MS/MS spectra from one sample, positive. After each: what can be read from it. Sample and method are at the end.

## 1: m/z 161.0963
[91.055,8] C7H7+ (loss of C4H6O)|[93.070,4] C7H9+ (loss of C4H4O)|[105.070,28] C8H9+ (loss of C3H4O)|[118.902,2]|
[119.086,10] C9H11+ (loss of C2H2O)|[119.957,4]|[128.062,6] C10H8+•|[131.049,2] C9H7O+ (loss of C2H6)|
[131.086,4] C10H11+ (loss of CH2O)|[133.065,8] C9H9O+ (loss of C2H4)|[133.101,26] C10H13+ (loss of CO)|[139.096,2]|
[139.174,2]|[143.086,7] C11H11+ (loss of H2O)|[146.073,9] C10H10O+•|[161.096,100] C11H13O+ (precursor)
ID: Composition C11H13O+; not identified further. (p = 1.00). RT 385 s.

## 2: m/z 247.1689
[93.070,4]|[105.070,3]|[107.086,5] C8H11+|[119.086,8] C9H11+|
[124.087,81]|[131.085,4] C10H11+|[133.101,6] C10H13+|[145.101,10] C11H13+|
[159.117,8] C12H15+ (loss of C4H8O2)|[186.141,3]|[201.126,4]|[201.164,100] C15H21+ (loss of CH2O2)|
[203.180,3]|[247.169,18] C16H23O2+ (precursor)
ID: Composition C16H23O2+; not identified further. This ion alone may not settle the call. (p = 0.90). RT 396 s.

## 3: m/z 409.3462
[95.086,50] C7H11+|[107.086,48] C8H11+|[109.102,34] C8H13+|[119.086,51] C9H11+|
[121.101,31] C9H13+|[133.101,31] C10H13+|[135.117,35] C10H15+|[145.101,44] C11H13+|
[147.117,35] C11H15+|[159.117,69] C12H15+|[161.133,29] C12H17+|[163.148,30] C12H19+|
[173.133,34] C13H17+|[187.148,51] C14H19+|[189.164,44] C14H21+|[201.164,100] C15H21+|
[207.175,27] C14H23O+|[409.347,86] C29H45O+ (precursor)
ID: Composition C29H45O+; not identified further. (p = 1.00). RT 397 s.

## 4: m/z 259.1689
[107.086,3]|[119.086,4]|[145.101,4]|[157.101,4]|
[171.117,5] C13H15+ (loss of C4H8O2)|[177.091,11] C11H13O2+ (loss of C6H10)|[213.164,100] C16H21+ (loss of CH2O2)|[231.174,19] C16H23O+ (loss of CO)|
[259.169,48] C17H23O2+ (precursor)
ID: Composition C17H23O2+; not identified further. (p = 0.99). RT 398 s.

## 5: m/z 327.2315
[81.071,6] C6H9+|[93.070,6] C7H9+|[95.086,11] C7H11+|[107.086,10] C8H11+|
[109.101,6] C8H13+|[119.086,10] C9H11+|[159.117,13] C12H15+|[171.117,5] C13H15+|
[173.133,14] C13H17+|[185.132,7] C14H17+|[199.148,15] C15H19+|[211.148,8] C16H19+|
[225.164,18] C17H21+|[234.163,5]|[245.154,16] C16H21O2+ (loss of C6H10)|[281.226,75] C21H29+ (loss of CH2O2)|
[299.237,6] C21H31O+ (loss of CO)|[327.232,100] C22H31O2+ (precursor)
ID: Composition C22H31O2+; not identified further. (p = 0.99). RT 398 s.

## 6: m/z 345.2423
[95.086,25] C7H11+|[109.102,10] C8H13+|[119.086,10] C9H11+|[145.101,9] C11H13+|
[159.117,9] C12H15+|[175.149,11] C13H19+|[185.133,9] C14H17+|[199.149,29] C15H19+|
[201.164,34] C15H21+|[211.148,9] C16H19+|[225.164,9] C17H21+|[227.179,14] C17H23+|
[245.154,69] C16H21O2+|[249.149,8] C15H21O3+ (loss of C7H12)|[281.227,45] C21H29+ (loss of CH2O2 + H2O)|[299.237,66] C21H31O+ (loss of CH2O2)|
[327.232,100] C22H31O2+ (loss of H2O)|[345.242,65] C22H33O3+ (precursor)
ID: Composition C22H33O3+; not identified further. (p = 0.99). RT 398 s.

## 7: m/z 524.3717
[86.097,19] C5H12N+|[104.107,86] C5H14NO+|[125.000,7] C2H6O4P+|[184.073,100] C5H15NO4P+|
[506.357,8]|[524.372,25] C26H55NO7P+ (precursor)
ID: LPC 18:0, C26H54NO7P, [M+H]+; lysophosphatidylcholine by its class-specific fragments. The spectrum gives chain length, not branching or attachment site. RT 401 s.

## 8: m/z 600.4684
[83.922,3]|[85.102,14] C6H13+|[87.045,5] C4H7O2+|[89.060,100] C4H9O2+|
[97.102,4] C7H13+|[99.010,3]|[106.874,3]|[111.117,3]|
[117.091,11] C6H13O2+|[133.086,58] C6H13O3+|[177.112,15] C8H17O4+|[207.076,3]|
[257.248,8] C16H33O2+|[306.880,4]|[309.723,7]|[423.799,3]|
[517.524,4]|[583.440,8]
ID: C30H66NO10+; most likely C30H62O10 as [M+NH4]+. No structure assigned. Likely class: Organooxygen compounds. (p = 0.96). RT 429 s.
Possible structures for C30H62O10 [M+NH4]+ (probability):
CCCCCCCCCCOCC(C)OCC(C)OCCOCCOCCOCCOCCOCCOCCO 0.51
Polidocanol, CCCCCCCCCCCCOCCOCCOCCOCCOCCOCCOCCOCCOCCO 0.03
none of these 0.46

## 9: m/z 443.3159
[90.977,4]|[113.024,17] C5H5O3+|[131.034,15] C5H7O4+|[153.055,3]|
[167.070,100] C9H11O3+|[213.127,6]|[425.305,9] C28H41O3+ (loss of H2O)|[443.315,37] C28H43O4+ (precursor)
ID: Composition C28H43O4+; not identified further. (p = 1.00). RT 431 s.

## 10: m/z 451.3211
[95.086,11] C7H11+|[105.070,8] C8H9+|[109.102,9] C8H13+|[111.081,9] C7H11O+|
[119.086,13] C9H11+|[121.102,7] C9H13+|[147.117,14] C11H15+|[161.132,14] C12H17+|
[175.112,11] C12H15O+|[175.148,13] C13H19+|[179.142,7] C12H19O+|[187.149,6] C14H19+|
[203.143,100] C14H19O+|[231.138,59] C15H19O2+|[405.315,14] C29H41O+ (loss of CH2O2)|[423.325,6] C29H43O2+ (loss of CO)|
[433.311,16] C30H41O2+ (loss of H2O)|[451.321,24] C30H43O3+ (precursor)
ID: Composition C30H43O3+; not identified further. (p = 0.98). RT 448 s.

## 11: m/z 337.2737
[79.055,11] C6H7+|[81.071,58] C6H9+|[83.086,19] C6H11+|[91.055,9] C7H7+|
[93.070,15] C7H9+|[95.086,54] C7H11+|[97.102,11] C7H13+|[105.071,8] C8H9+|
[107.086,11] C8H11+|[109.102,24] C8H13+|[119.086,8] C9H11+|[121.102,15] C9H13+|
[123.117,15] C9H15+|[133.101,8] C10H13+|[137.133,7] C10H17+|[147.117,12] C11H15+|
[263.236,7]|[337.273,100] C21H37O3+ (precursor)
ID: Composition C21H37O3+; not identified further. (p = 1.00). RT 458 s.

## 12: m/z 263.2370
[79.055,17] C6H7+|[81.070,100] C6H9+|[83.086,17] C6H11+|[91.055,16] C7H7+|
[93.070,23] C7H9+|[95.086,98] C7H11+|[107.086,19] C8H11+|[109.101,71] C8H13+|
[121.102,38] C9H13+|[123.117,29] C9H15+|[133.101,30] C10H13+|[135.117,18] C10H15+|
[137.132,18] C10H17+|[161.133,25] C12H17+|[165.164,19] C12H21+ (loss of C6H10O)|[175.148,25] C13H19+ (loss of C5H12O)|
[245.226,84] C18H29+ (loss of H2O)|[263.237,94] C18H31O+ (precursor)
ID: Composition C18H31O+; not identified further. Likely class: Fatty Acyls. (p = 1.00). RT 458 s.

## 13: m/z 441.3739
[81.070,35] C6H9+|[95.086,73] C7H11+|[107.086,44] C8H11+|[109.102,45] C8H13+|
[119.086,31] C9H11+|[121.101,45] C9H13+|[135.117,47] C10H15+|[149.132,41] C11H17+|
[161.132,38] C12H17+|[163.148,43] C12H19+|[175.149,45] C13H19+|[189.164,39] C14H21+|
[191.180,91] C14H23+|[201.164,31] C15H21+|[215.179,44] C16H23+|[233.190,36] C16H25O+|
[423.362,100] C30H47O+ (loss of H2O)|[441.375,78] C30H49O2+ (precursor)
ID: Composition C30H49O2+; not identified further. (p = 1.00). RT 467 s.

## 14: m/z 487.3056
[95.086,12] C7H11+|[113.024,23] C5H5O3+|[119.086,14] C9H11+|[131.034,19] C5H7O4+|
[133.101,20] C10H13+|[147.117,18] C11H15+|[179.034,76] C9H7O4+|[181.050,11] C9H9O4+|
[183.029,14] C8H7O5+|[197.044,57] C9H9O5+|[203.180,13] C15H23+|[211.060,99] C10H11O5+|
[239.092,11] C12H15O5+|[253.108,10] C13H17O5+|[267.122,18]|[279.123,10] C15H19O5+|
[437.268,18] C28H37O4+ (loss of CH6O2)|[469.295,100] C29H41O5+ (loss of H2O)
ID: Composition C29H43O6+; not identified further. (p = 1.00). RT 469 s.

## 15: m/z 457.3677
[95.086,27] C7H11+|[107.086,14] C8H11+|[109.102,18] C8H13+|[119.086,15] C9H11+|
[121.101,21] C9H13+|[133.101,16] C10H13+|[135.117,13] C10H15+|[147.117,13] C11H15+|
[161.132,11] C12H17+|[163.148,21] C12H19+|[177.164,10] C13H21+|[189.164,31] C14H21+|
[191.179,97] C14H23+|[203.179,100] C15H23+|[217.195,12] C16H25+|[231.210,10] C17H27+|
[249.185,23] C16H25O2+|[439.357,11] C30H47O2+ (loss of H2O)
ID: C30H49O3+; most likely C30H48O3 as [M+H]+. No structure assigned. Likely class: Prenol lipids. (p = 0.94). RT 486 s.
Possible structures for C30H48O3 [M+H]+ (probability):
Oleanolic acid, CC1(C)CCC2(C(=O)O)CCC3(C)C(=CCC4C5(C)CCC(O)C(C)(C)C5CCC43C)C2C1 0.30
Ursolic acid, CC1CCC2(C(=O)O)CCC3(C)C(=CCC4C5(C)CCC(O)C(C)(C)C5CCC43C)C2C1C 0.15
CC(C)=C1CCC2(C(=O)O)CCC3(C)C(CCC4C5(C)CCC(O)C(C)(C)C5CCC43C)C12 0.08
28-oxoallobetulin, CC1(C)CCC23CCC4(C)C(CCC5C6(C)CCC(O)C(C)(C)C6CCC54C)C2C1OC3=O 0.04
Maprounic acid, CC1(C)CCC2(C(=O)O)CC=C3C(C)(CCC4C3(C)CCC3C(C)(C)C(O)CCC43C)C2C1 0.03
none of these 0.40

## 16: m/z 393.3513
[81.071,21] C6H9+|[95.086,54] C7H11+|[109.101,39] C8H13+|[119.086,20] C9H11+|
[123.117,22] C9H15+|[145.101,33] C11H13+|[149.133,23] C11H17+|[159.117,97] C12H15+|
[163.148,36] C12H19+|[175.148,21] C13H19+|[187.148,64] C14H19+|[189.164,18] C14H21+|
[201.163,19] C15H21+|[215.180,24] C16H23+|[229.195,32] C17H25+|[255.211,19] C19H27+|
[283.241,19]|[393.351,100] C29H45+ (precursor)
ID: Composition C29H45+; not identified further. (p = 1.00). RT 486 s.

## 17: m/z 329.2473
[93.070,5] C7H9+|[95.086,13] C7H11+|[107.086,10] C8H11+|[109.101,10] C8H13+|
[119.086,6] C9H11+|[121.101,8] C9H13+|[135.117,9] C10H15+|[147.117,5] C11H15+|
[159.117,5] C12H15+|[161.133,6] C12H17+|[173.133,10] C13H17+|[175.148,8] C13H19+|
[187.148,10] C14H19+|[189.164,11] C14H21+|[201.163,8] C15H21+|[213.163,4] C16H21+|
[283.242,100] C21H31+ (loss of CH2O2)|[329.247,40] C22H33O2+ (precursor)
ID: Composition C22H33O2+; not identified further. (p = 0.99). RT 487 s.

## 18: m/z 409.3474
[81.071,19] C6H9+|[95.086,12] C7H11+|[121.101,12] C9H13+|[135.117,12] C10H15+|
[147.117,11] C11H15+|[149.133,32] C11H17+|[163.148,45] C12H19+|[175.149,9] C13H19+|
[177.164,11] C13H21+|[189.164,10] C14H21+|[215.179,15] C16H23+|[229.196,12] C17H25+|
[241.195,12] C18H25+|[255.211,21] C19H27+|[269.226,11]|[285.221,23] C20H29O+|
[391.333,12]|[409.347,100] C29H45O+ (precursor)
ID: Composition C29H45O+; not identified further. (p = 0.90). RT 487 s.

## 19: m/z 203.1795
[81.071,7] C6H9+|[83.085,5] C6H11+|[91.055,4] C7H7+|[93.070,4] C7H9+|
[95.086,34] C7H11+|[99.949,3]|[105.070,16] C8H9+ (loss of C7H14)|[107.086,14] C8H11+ (loss of C7H12)|
[109.101,19] C8H13+ (loss of C7H10)|[119.086,35] C9H11+ (loss of C6H12)|[121.101,12] C9H13+ (loss of C6H10)|[127.918,3]|
[133.101,54] C10H13+ (loss of C5H10)|[147.117,46] C11H15+ (loss of C4H8)|[161.132,35] C12H17+ (loss of C3H6)|[175.148,10] C13H19+ (loss of C2H4)|
[203.180,100] C15H23+ (precursor)
ID: Composition C15H23+; not identified further. (p = 1.00). RT 488 s.

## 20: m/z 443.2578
[105.071,27] C8H9+|[119.086,21] C9H11+|[131.086,21] C10H11+|[143.086,22] C11H11+|
[157.101,32] C12H13+|[185.132,34] C14H17+|[197.133,28] C15H17+|[199.113,25] C14H15O+|
[200.120,45] C14H16O+•|[201.127,72] C14H17O+|[213.128,100] C15H17O+|[217.124,21] C14H17O2+|
[225.127,29] C16H17O+|[251.144,26] C18H19O+|[266.165,40]|[267.174,36] C19H23O+|
[397.253,62] C29H33O+ (loss of CH2O2)|[443.258,93] C30H35O3+ (precursor)
ID: Composition C30H35O3+; not identified further. (p = 0.95). RT 490 s.
Possible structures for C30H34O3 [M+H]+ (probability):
Cc1cc2c(C)c(-c3oc4c(c3C)C(O)C3(C)C(=CC=CC3C)C4)oc2c2c1CCCC2C (in silico) 0.09
Cc1c(Cc2c3c(cc4occ(C)c24)CCCC3C)oc2c1C(O)C1(C)C(=CC=CC1C)C2 (in silico) 0.03
none of these 0.88

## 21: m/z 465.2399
[222.102,12] C14H15NaO+•|[231.138,6] C15H19O2+|[235.111,7]|[253.119,8] C15H18NaO2+|
[327.171,7]|[371.162,15] C23H24NaO3+ (loss of C7H10)|[372.172,7] C25H24O3+•|[400.162,8]|
[421.251,9] C29H34NaO+ (loss of CO2)|[465.240,100] C30H34NaO3+ (precursor)
ID: Composition C30H34NaO3+; not identified further. This ion alone may not settle the call. (p = 0.93). RT 491 s.

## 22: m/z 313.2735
[75.020,2]|[81.071,18] C6H9+|[83.086,13] C6H11+|[85.102,18] C6H13+|
[89.060,4]|[95.086,20] C7H11+|[97.101,7] C7H13+|[101.060,3] C5H9O2+|
[103.076,4] C5H11O2+|[109.101,17] C8H13+|[123.117,6] C9H15+|[137.131,3]|
[138.852,2]|[239.238,2] C16H31O+ (loss of C3H6O2)|[257.248,6] C16H33O2+ (loss of C3H4O)|[309.673,2]|
[309.716,3]|[313.274,100] C19H37O3+ (precursor)
ID: Composition C19H37O3+; not identified further. Likely class: Glycerolipids. (p = 1.00). RT 491 s.

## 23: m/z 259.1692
[107.086,5] C8H11+|[119.086,8] C9H11+|[131.086,6] C10H11+|[133.101,4]|
[143.086,7] C11H11+|[145.101,7] C11H13+|[157.101,10] C12H13+|[159.117,3]|
[171.117,14] C13H15+ (loss of C4H8O2)|[185.133,5] C14H17+ (loss of C3H6O2)|[203.107,3]|[213.164,100] C16H21+ (loss of CH2O2)|
[217.122,4]|[231.174,10]|[241.159,4]|[259.170,38] C17H23O2+ (precursor)
ID: Composition C17H23O2+; not identified further. (p = 1.00). RT 496 s.

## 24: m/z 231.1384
[111.081,20] C7H11O+|[119.086,12] C9H11+|[121.101,19] C9H13+|[133.101,15] C10H13+ (loss of C5H6O2)|
[145.102,11] C11H13+ (loss of C4H6O2)|[147.117,33] C11H15+ (loss of C4H4O2)|[159.117,15] C12H15+ (loss of C3H4O2)|[161.096,13] C11H13O+ (loss of C4H6O)|
[161.132,24] C12H17+ (loss of C3H2O2)|[170.109,17] C13H14+•|[171.117,20] C13H15+ (loss of C2H4O2)|[185.132,28] C14H17+ (loss of CH2O2)|
[189.128,50] C13H17O+ (loss of C2H2O)|[198.105,12] C14H14O+•|[203.143,40] C14H19O+ (loss of CO)|[213.127,41] C15H17O+ (loss of H2O)|
[216.115,27] C14H16O2+•|[231.139,100] C15H19O2+ (precursor)
ID: Composition C15H19O2+; not identified further. (p = 1.00). RT 505 s.

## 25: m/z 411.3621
[81.071,34] C6H9+|[95.086,96] C7H11+|[107.086,58] C8H11+|[109.102,51] C8H13+|
[119.086,29] C9H11+|[121.101,55] C9H13+|[133.101,26] C10H13+|[135.117,47] C10H15+|
[147.117,30] C11H15+|[149.133,39] C11H17+|[161.132,34] C12H17+|[163.148,100] C12H19+|
[175.148,43] C13H19+|[177.164,31] C13H21+|[189.164,58] C14H21+|[191.179,36] C14H23+|
[203.179,66] C15H23+|[411.362,73] C29H47O+ (precursor)
ID: Level 3: related to the [M+H-H2O]+ ion of Katonic acid methyl ester, COC(=O)C1(C)CCC2(C)CCC3(C)C(=CCC4C5(C)CCC(O)C(C)(C)C5CCC43C)C2C1, with -C2H2O (-42.0106 Da). Ion formula C29H47O+. The link is tentative. RT 506 s.

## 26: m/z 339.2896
[79.055,7] C6H7+|[81.071,33] C6H9+|[83.086,37] C6H11+|[93.071,12] C7H9+|
[95.086,36] C7H11+|[97.065,5] C6H9O+|[97.102,22] C7H13+|[107.086,11] C8H11+|
[109.102,20] C8H13+|[111.081,5] C7H11O+|[111.117,8] C8H15+|[121.101,22] C9H13+|
[123.117,5] C9H15+|[135.117,21] C10H15+|[149.132,7] C11H17+|[247.242,8] C18H31+ (loss of C3H8O3)|
[265.253,10] C18H33O+ (loss of C3H6O2)|[339.289,100] C21H39O3+ (precursor)
ID: Composition C21H39O3+; not identified further. Likely class: Glycerolipids. (p = 1.00). RT 508 s.

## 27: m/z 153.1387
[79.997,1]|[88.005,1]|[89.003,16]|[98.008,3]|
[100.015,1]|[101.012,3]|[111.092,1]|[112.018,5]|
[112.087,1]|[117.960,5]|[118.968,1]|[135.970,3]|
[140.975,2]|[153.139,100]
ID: No confident match or formula. RT 514 s.

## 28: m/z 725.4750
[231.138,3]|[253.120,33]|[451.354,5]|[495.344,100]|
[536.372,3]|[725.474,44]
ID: Not annotated. RT 572 s.

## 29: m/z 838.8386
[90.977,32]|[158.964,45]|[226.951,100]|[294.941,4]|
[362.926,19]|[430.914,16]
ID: No annotation. RT 611 s.

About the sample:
Source: Stachytarpheta cayennensis
Acquired on: Q Exactive
Method: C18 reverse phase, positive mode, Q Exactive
Latitude and longitude as deposited: 21.63 N, 158.04 W
Extract: methanol-water (4:1)
Material: plant
Data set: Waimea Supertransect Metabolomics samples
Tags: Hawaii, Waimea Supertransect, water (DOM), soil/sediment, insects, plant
